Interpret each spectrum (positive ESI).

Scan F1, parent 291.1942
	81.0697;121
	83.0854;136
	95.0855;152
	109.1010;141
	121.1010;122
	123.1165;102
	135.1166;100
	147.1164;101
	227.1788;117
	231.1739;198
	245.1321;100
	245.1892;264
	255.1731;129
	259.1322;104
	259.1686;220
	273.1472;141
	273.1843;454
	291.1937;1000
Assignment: Composition C18H27O3+; not identified further. RT = 18.3 min.
Peak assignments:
  m/z 81.0697 C6H9+
  m/z 83.0854 C6H11+
  m/z 95.0855 C7H11+
  m/z 109.1010 C8H13+
  m/z 121.1010 C9H13+
  m/z 123.1165 C9H15+
  m/z 135.1166 C10H15+
  m/z 147.1164 C11H15+
  m/z 227.1788 C17H23+ (loss of CH2O2 + H2O)
  m/z 231.1739 C16H23O+ (loss of C2H4O2)
  m/z 245.1892 C17H25O+ (loss of CH2O2)
  m/z 255.1731 C18H23O+ (loss of 2 H2O)
  m/z 259.1686 C17H23O2+ (loss of CH4O)
  m/z 273.1843 C18H25O2+ (loss of H2O)
  m/z 291.1937 precursor

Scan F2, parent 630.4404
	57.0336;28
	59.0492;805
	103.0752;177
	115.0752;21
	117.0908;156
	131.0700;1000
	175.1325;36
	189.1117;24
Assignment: Likely formula C30H60O12 ([M+NH4]+, ion C30H64NO12+). RT = 18.4 min.
Peak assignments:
  m/z 59.0492 C3H7O+
  m/z 103.0752 C5H11O2+
  m/z 117.0908 C6H13O2+
  m/z 131.0700 C6H11O3+
Chance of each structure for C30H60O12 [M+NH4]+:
  CC(O)COC(C)COC(C)COC(C)COC(C)COC(C)COC(C)COC(C)COC(C)COC(C)C(=O)O (in silico): 11%
  CC(O)COC(C)COC(C)COC(C)COC(C)COC(C)COC(C)COC(C)COC(C)COCCC(=O)O: 4%
  other: 85%

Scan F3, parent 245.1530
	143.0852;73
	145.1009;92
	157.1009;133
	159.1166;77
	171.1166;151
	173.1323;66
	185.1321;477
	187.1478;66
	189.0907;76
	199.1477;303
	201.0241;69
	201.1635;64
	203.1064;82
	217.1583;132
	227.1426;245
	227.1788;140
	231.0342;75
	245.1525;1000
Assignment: Composition C16H21O2+; not identified further. RT = 18.4 min.
Peak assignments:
  m/z 143.0852 C11H11+
  m/z 145.1009 C11H13+
  m/z 157.1009 C12H13+ (loss of C4H8O2)
  m/z 159.1166 C12H15+ (loss of C4H6O2)
  m/z 171.1166 C13H15+ (loss of C3H6O2)
  m/z 173.1323 C13H17+ (loss of C3H4O2)
  m/z 185.1321 C14H17+ (loss of C2H4O2)
  m/z 187.1478 C14H19+ (loss of C2H2O2)
  m/z 189.0907 C12H13O2+ (loss of C4H8)
  m/z 199.1477 C15H19+ (loss of CH2O2)
  m/z 201.1635 C15H21+ (loss of CO2)
  m/z 203.1064 C13H15O2+ (loss of C3H6)
  m/z 217.1583 C15H21O+ (loss of CO)
  m/z 227.1426 C16H19O+ (loss of H2O)
  m/z 245.1525 precursor

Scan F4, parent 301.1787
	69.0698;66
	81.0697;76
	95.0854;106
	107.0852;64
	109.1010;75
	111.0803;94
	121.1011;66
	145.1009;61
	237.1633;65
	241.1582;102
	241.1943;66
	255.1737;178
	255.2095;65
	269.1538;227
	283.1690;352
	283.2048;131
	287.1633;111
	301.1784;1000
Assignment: Best ion formula, uncertain: C19H25O3+. Possibly formed in the source. RT = 18.4 min.
Peak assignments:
  m/z 69.0698 C5H9+
  m/z 81.0697 C6H9+
  m/z 95.0854 C7H11+
  m/z 107.0852 C8H11+
  m/z 109.1010 C8H13+
  m/z 111.0803 C7H11O+
  m/z 121.1011 C9H13+
  m/z 145.1009 C11H13+
  m/z 237.1633 C18H21+ (loss of CH2O2 + H2O)
  m/z 241.1582 C17H21O+ (loss of C2H4O2)
  m/z 255.1737 C18H23O+ (loss of CH2O2)
  m/z 269.1538 C18H21O2+ (loss of CH4O)
  m/z 283.1690 C19H23O2+ (loss of H2O)
  m/z 287.1633 C18H23O3+ (loss of CH2)
  m/z 301.1784 precursor

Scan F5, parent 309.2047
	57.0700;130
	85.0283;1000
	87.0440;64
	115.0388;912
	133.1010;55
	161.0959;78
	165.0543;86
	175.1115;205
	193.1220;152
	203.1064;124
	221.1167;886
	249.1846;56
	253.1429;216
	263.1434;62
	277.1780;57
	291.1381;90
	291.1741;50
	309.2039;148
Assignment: Composition C18H29O4+; not identified further. RT = 18.4 min.
Peak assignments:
  m/z 57.0700 C4H9+
  m/z 85.0283 C4H5O2+
  m/z 87.0440 C4H7O2+
  m/z 115.0388 C5H7O3+
  m/z 133.1010 C10H13+
  m/z 161.0959 C11H13O+
  m/z 165.0543 C9H9O3+
  m/z 175.1115 C12H15O+
  m/z 193.1220 C12H17O2+
  m/z 221.1167 C13H17O3+ (loss of C5H12O)
  m/z 249.1846 C16H25O2+ (loss of C2H4O2)
  m/z 253.1429 C14H21O4+ (loss of C4H8)
  m/z 277.1780 C17H25O3+ (loss of CH4O)
  m/z 309.2039 precursor

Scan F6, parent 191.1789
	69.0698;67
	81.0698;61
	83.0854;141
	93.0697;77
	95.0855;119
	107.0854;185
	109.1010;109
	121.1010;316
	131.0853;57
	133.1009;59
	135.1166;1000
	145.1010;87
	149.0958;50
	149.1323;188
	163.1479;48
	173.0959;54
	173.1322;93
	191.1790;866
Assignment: Composition C14H23+; not identified further. RT = 18.4 min.
Peak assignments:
  m/z 69.0698 C5H9+
  m/z 81.0698 C6H9+
  m/z 83.0854 C6H11+
  m/z 93.0697 C7H9+ (loss of C7H14)
  m/z 95.0855 C7H11+ (loss of C7H12)
  m/z 107.0854 C8H11+ (loss of C6H12)
  m/z 109.1010 C8H13+ (loss of C6H10)
  m/z 121.1010 C9H13+ (loss of C5H10)
  m/z 133.1009 C10H13+ (loss of C4H10)
  m/z 135.1166 C10H15+ (loss of C4H8)
  m/z 149.1323 C11H17+ (loss of C3H6)
  m/z 163.1479 C12H19+ (loss of C2H4)
  m/z 191.1790 precursor
Chance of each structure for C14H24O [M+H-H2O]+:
  CC(C)=CC1(O)C2(C)CCC(C2)C1(C)C: 4%
  2-methyl-4-(2,6,6-trimethylcyclohexen-1-yl)but-3-en-2-ol, CC1=C(C=CC(C)(C)O)C(C)(C)CCC1: 4%
  1,2,3,3,5,6-hexamethylbicyclo[2.2.2]oct-5-en-2-ol, CC1=C(C)C2(C)CCC1C(C)(C)C2(C)O: 3%
  other: 89%

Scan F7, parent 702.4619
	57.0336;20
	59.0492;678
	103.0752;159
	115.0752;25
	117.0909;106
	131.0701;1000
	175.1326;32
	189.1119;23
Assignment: Likely formula C33H64O14 ([M+NH4]+, ion C33H68NO14+). Likely class: Carboxylic acids and derivatives. RT = 18.5 min.
Peak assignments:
  m/z 59.0492 C3H7O+
  m/z 103.0752 C5H11O2+
  m/z 117.0909 C6H13O2+
  m/z 131.0701 C6H11O3+

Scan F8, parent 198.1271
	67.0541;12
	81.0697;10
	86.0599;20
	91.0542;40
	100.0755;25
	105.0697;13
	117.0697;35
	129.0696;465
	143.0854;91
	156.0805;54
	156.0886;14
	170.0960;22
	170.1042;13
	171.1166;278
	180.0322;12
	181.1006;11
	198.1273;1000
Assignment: Composition C14H16N+; not identified further. RT = 18.5 min.
Peak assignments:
  m/z 91.0542 C7H7+
  m/z 117.0697 C9H9+ (loss of C5H7N)
  m/z 129.0696 C10H9+ (loss of C4H7N)
  m/z 143.0854 C11H11+ (loss of C3H5N)
  m/z 156.0805 C11H10N+ (loss of C3H6)
  m/z 170.0960 C12H12N+ (loss of C2H4)
  m/z 171.1166 C13H15+ (loss of HCN)
  m/z 198.1273 precursor

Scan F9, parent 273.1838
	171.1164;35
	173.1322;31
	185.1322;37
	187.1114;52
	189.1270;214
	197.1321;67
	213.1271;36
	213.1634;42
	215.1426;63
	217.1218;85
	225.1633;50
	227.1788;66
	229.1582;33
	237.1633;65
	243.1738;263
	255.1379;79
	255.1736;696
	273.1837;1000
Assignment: Composition C18H25O2+; not identified further. RT = 18.6 min.
Peak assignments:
  m/z 171.1164 C13H15+
  m/z 173.1322 C13H17+
  m/z 185.1322 C14H17+ (loss of C4H8O2)
  m/z 187.1114 C13H15O+ (loss of C5H10O)
  m/z 189.1270 C13H17O+ (loss of C5H8O)
  m/z 197.1321 C15H17+ (loss of C3H8O2)
  m/z 213.1271 C15H17O+ (loss of C3H8O)
  m/z 213.1634 C16H21+ (loss of C2H4O2)
  m/z 215.1426 C15H19O+ (loss of C3H6O)
  m/z 217.1218 C14H17O2+ (loss of C4H8)
  m/z 225.1633 C17H21+ (loss of CH4O2)
  m/z 227.1788 C17H23+ (loss of CH2O2)
  m/z 229.1582 C16H21O+ (loss of C2H4O)
  m/z 237.1633 C18H21+ (loss of 2 H2O)
  m/z 243.1738 C17H23O+ (loss of CH2O)
  m/z 255.1736 C18H23O+ (loss of H2O)
  m/z 273.1837 precursor

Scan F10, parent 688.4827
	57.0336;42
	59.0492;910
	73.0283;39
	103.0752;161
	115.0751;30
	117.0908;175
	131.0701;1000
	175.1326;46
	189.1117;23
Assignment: Likely formula C33H66O13 ([M+NH4]+, ion C33H70NO13+). Likely class: Organooxygen compounds. RT = 18.6 min.
Peak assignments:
  m/z 57.0336 C3H5O+
  m/z 59.0492 C3H7O+
  m/z 103.0752 C5H11O2+
  m/z 117.0908 C6H13O2+
  m/z 131.0701 C6H11O3+
  m/z 175.1326 C9H19O3+
Chance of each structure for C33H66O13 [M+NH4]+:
  CC(O)COC(C)COC(C)COC(C)COC(C)COC(C)COC(C)COC(C)COC(C)COC(C)COC(C)C(=O)O (in silico): 10%
  CC(O)COC(C)COC(C)COC(C)COC(C)COC(C)COC(C)COC(C)COC(C)COC(C)COCCC(=O)O: 8%
  other: 82%

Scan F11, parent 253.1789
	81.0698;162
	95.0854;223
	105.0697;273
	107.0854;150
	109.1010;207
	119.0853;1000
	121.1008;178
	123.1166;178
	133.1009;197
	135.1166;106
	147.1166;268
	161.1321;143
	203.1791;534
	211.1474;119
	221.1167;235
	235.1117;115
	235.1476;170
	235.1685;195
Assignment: Likely formula C15H24O3 ([M+H]+, ion C15H25O3+). RT = 18.7 min.
Peak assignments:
  m/z 81.0698 C6H9+
  m/z 95.0854 C7H11+
  m/z 105.0697 C8H9+
  m/z 107.0854 C8H11+
  m/z 109.1010 C8H13+
  m/z 119.0853 C9H11+
  m/z 121.1008 C9H13+
  m/z 123.1166 C9H15+
  m/z 133.1009 C10H13+
  m/z 135.1166 C10H15+
  m/z 147.1166 C11H15+
  m/z 161.1321 C12H17+ (loss of C3H8O3)
  m/z 235.1685 C15H23O2+ (loss of H2O)

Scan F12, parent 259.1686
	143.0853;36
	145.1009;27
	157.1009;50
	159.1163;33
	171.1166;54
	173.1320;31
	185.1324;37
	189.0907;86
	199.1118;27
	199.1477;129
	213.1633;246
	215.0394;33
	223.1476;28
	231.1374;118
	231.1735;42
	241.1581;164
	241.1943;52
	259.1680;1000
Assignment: Composition C17H23O2+; not identified further. RT = 18.8 min.
Peak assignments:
  m/z 143.0853 C11H11+
  m/z 145.1009 C11H13+
  m/z 157.1009 C12H13+
  m/z 159.1163 C12H15+
  m/z 171.1166 C13H15+ (loss of C4H8O2)
  m/z 173.1320 C13H17+ (loss of C4H6O2)
  m/z 185.1324 C14H17+ (loss of C3H6O2)
  m/z 189.0907 C12H13O2+ (loss of C5H10)
  m/z 199.1118 C14H15O+ (loss of C3H8O)
  m/z 199.1477 C15H19+ (loss of C2H4O2)
  m/z 213.1633 C16H21+ (loss of CH2O2)
  m/z 223.1476 C17H19+ (loss of 2 H2O)
  m/z 231.1374 C15H19O2+ (loss of C2H4)
  m/z 231.1735 C16H23O+ (loss of CO)
  m/z 241.1581 C17H21O+ (loss of H2O)
  m/z 259.1680 precursor

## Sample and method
Acquired on: Q Exactive HF
Material: river surface water
Extract: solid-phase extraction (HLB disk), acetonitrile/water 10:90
Method: LC-HRMS Q Exactive HF, positive mode
Setting: river, Luxembourg monitoring
Project: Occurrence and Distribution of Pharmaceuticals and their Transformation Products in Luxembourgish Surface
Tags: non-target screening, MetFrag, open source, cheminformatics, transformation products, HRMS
